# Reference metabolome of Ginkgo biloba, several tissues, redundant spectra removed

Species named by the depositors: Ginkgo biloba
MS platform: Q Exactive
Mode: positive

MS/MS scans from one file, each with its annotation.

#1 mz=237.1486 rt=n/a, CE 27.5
[67.0550,79] [C5H7+];[69.0706,25] [C5H9+];[71.0498,26] [C4H7O+]
[79.0549,43] [C6H7+];[81.0704,70] [C6H9+];[85.0291,45] [C4H5O2+]
[87.0446,50] [C4H7O2+];[91.0547,40] [C7H7+];[93.0704,75] [C7H9+]
[95.0860,100] [C7H11+];[105.0703,35] [C8H9+];[107.0859,32] [C8H11+]
[109.1015,50] [C8H13+];[117.0700,25] [C9H9+];[119.0860,28] [C9H11+]
[121.1014,30] [C9H13+];[131.0858,30] [C10H11+];[159.1168,44] [C12H15+ (C2H6O3 lost)]
[191.1430,24] [C13H19O+ (CH2O2 lost)];[192.0657,30];[219.1378,58] [C14H19O2+ (H2O lost)]
[237.1486,54] [C14H21O3+ (precursor)]
Call: Ion formula C14H21O3+; adduct and structure open.

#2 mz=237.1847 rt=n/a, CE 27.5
[57.0707,53] [C4H9+];[67.0550,33] [C5H7+];[79.0549,29] [C6H7+]
[81.0705,67] [C6H9+];[85.0653,51] [C5H9O+];[91.0552,10] [C7H7+]
[93.0703,33] [C7H9+];[95.0496,21] [C6H7O+];[95.0860,91] [C7H11+]
[105.0706,12] [C8H9+];[107.0861,11] [C8H11+];[109.1017,10] [C8H13+]
[111.9851,12];[119.0862,11] [C9H11+];[131.0860,11]
[137.0961,48] [C9H13O+];[151.1125,13] [C10H15O+ (C5H10O lost)];[155.9744,17]
[163.1121,16] [C11H15O+ (C4H10O lost)];[197.0011,33];[219.1745,100] [C15H23O+ (H2O lost)]
[237.1855,13] [C15H25O2+ (precursor)]
Call: Likely formula C15H24O2 ([M+H]+, ion C15H25O2+).

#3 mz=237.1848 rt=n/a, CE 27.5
[57.0707,60] [C4H9+];[67.0549,32] [C5H7+];[69.0706,16] [C5H9+]
[79.0549,10] [C6H7+];[81.0704,15] [C6H9+];[85.0654,37] [C5H9O+]
[91.0549,11] [C7H7+];[93.0704,36] [C7H9+];[95.0860,91] [C7H11+]
[107.0860,12] [C8H11+];[109.0653,12] [C7H9O+];[111.9849,8]
[119.0856,16] [C9H11+];[125.0964,10] [C8H13O+];[135.1168,16] [C10H15+]
[137.0961,100] [C9H13O+];[145.1009,16];[155.9745,15]
[173.9854,9];[197.0008,24];[219.1743,37] [C15H23O+ (H2O lost)]
[237.1852,62] [C15H25O2+ (precursor)]
Call: Ion formula C15H25O2+; adduct and structure open.

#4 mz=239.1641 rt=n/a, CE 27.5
[55.0550,35] [C4H7+];[57.0707,34] [C4H9+];[67.0550,100] [C5H7+]
[69.0706,60] [C5H9+];[79.0549,34] [C6H7+];[81.0705,84] [C6H9+]
[85.0290,28] [C4H5O2+];[87.0446,53] [C4H7O2+];[91.0546,36] [C7H7+]
[93.0705,46] [C7H9+];[95.0860,48] [C7H11+];[97.0652,24] [C6H9O+]
[101.0237,29] [C4H5O3+];[105.0702,47] [C8H9+];[107.0861,28] [C8H11+]
[109.1015,28] [C8H13+];[115.0393,21] [C5H7O3+];[119.0860,46] [C9H11+]
[133.1006,25] [C10H13+];[161.1326,29] [C12H17+ (C2H6O3 lost)];[221.1536,40] [C14H21O2+ (H2O lost)]
[239.1631,26] [C14H23O3+ (precursor)]
Call: Ion formula C14H23O3+; adduct and structure open.

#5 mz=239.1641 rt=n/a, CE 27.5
[55.0550,42] [C4H7+];[57.0707,92] [C4H9+];[67.0549,63] [C5H7+]
[69.0705,91] [C5H9+];[71.0498,24] [C4H7O+];[79.0548,35] [C6H7+]
[81.0704,100] [C6H9+];[85.0290,36] [C4H5O2+];[91.0547,49] [C7H7+]
[93.0702,61] [C7H9+];[95.0498,33] [C6H7O+];[95.0859,57] [C7H11+]
[101.0244,24] [C4H5O3+];[105.0702,40] [C8H9+];[109.0651,28] [C7H9O+]
[109.1016,28] [C8H13+];[119.0856,56] [C9H11+];[121.1014,34] [C9H13+]
[139.1118,30] [C9H15O+];[161.1323,29] [C12H17+ (C2H6O3 lost)];[175.1487,31] [C13H19+ (CH2O2 + H2O lost)]
[221.1536,31] [C14H21O2+ (H2O lost)]
Call: Ion formula C14H23O3+; adduct and structure open.

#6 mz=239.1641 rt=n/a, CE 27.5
[55.0551,35] [C4H7+];[67.0550,41] [C5H7+];[69.0706,100] [C5H9+]
[79.0548,22] [C6H7+];[81.0704,44] [C6H9+];[85.0290,21] [C4H5O2+]
[87.0445,14] [C4H7O2+];[91.0548,19] [C7H7+];[93.0705,35] [C7H9+]
[95.0497,18] [C6H7O+];[95.0862,32] [C7H11+];[97.0652,18] [C6H9O+]
[105.0702,25] [C8H9+];[111.1170,13] [C8H15+];[119.0857,27] [C9H11+]
[121.1013,28] [C9H13+];[133.1012,14] [C10H13+];[139.1117,37] [C9H15O+]
[161.1327,22] [C12H17+ (C2H6O3 lost)];[203.1426,16] [C14H19O+ (2 H2O lost)];[221.1532,22] [C14H21O2+ (H2O lost)]
[239.1634,22] [C14H23O3+ (precursor)]
Call: Ion formula C14H23O3+; adduct and structure open.

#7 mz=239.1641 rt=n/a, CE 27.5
[55.0551,49] [C4H7+];[57.0706,30] [C4H9+];[67.0549,86] [C5H7+]
[69.0706,100] [C5H9+];[79.0550,38] [C6H7+];[81.0705,77] [C6H9+]
[85.0288,36] [C4H5O2+];[91.0547,49] [C7H7+];[93.0703,48] [C7H9+]
[95.0861,48] [C7H11+];[105.0703,52] [C8H9+];[107.0860,26] [C8H11+]
[119.0859,51] [C9H11+];[121.1015,28] [C9H13+];[133.1013,31] [C10H13+]
[139.1118,24] [C9H15O+];[161.1325,40] [C12H17+ (C2H6O3 lost)];[175.1481,31] [C13H19+ (CH2O2 + H2O lost)]
[193.1592,23] [C13H21O+ (CH2O2 lost)];[203.1436,27] [C14H19O+ (2 H2O lost)];[221.1539,50] [C14H21O2+ (H2O lost)]
[239.1642,33] [C14H23O3+ (precursor)]
Call: Ion formula C14H23O3+; adduct and structure open.

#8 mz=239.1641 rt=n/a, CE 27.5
[55.0551,49] [C4H7+];[57.0708,67] [C4H9+];[67.0550,73] [C5H7+]
[69.0705,100] [C5H9+];[79.0548,41] [C6H7+];[81.0704,78] [C6H9+]
[85.0290,26] [C4H5O2+];[91.0547,63] [C7H7+];[93.0705,66] [C7H9+]
[95.0497,34] [C6H7O+];[95.0859,49] [C7H11+];[105.0705,41] [C8H9+]
[107.0859,24] [C8H11+];[119.0860,51] [C9H11+];[121.1013,43] [C9H13+]
[133.1013,34] [C10H13+];[139.1120,30] [C9H15O+];[161.1326,24] [C12H17+ (C2H6O3 lost)]
[175.1485,26] [C13H19+ (CH2O2 + H2O lost)];[198.1854,26];[221.1534,46] [C14H21O2+ (H2O lost)]
[239.1640,35] [C14H23O3+ (precursor)]
Call: Ion formula C14H23O3+; adduct and structure open.
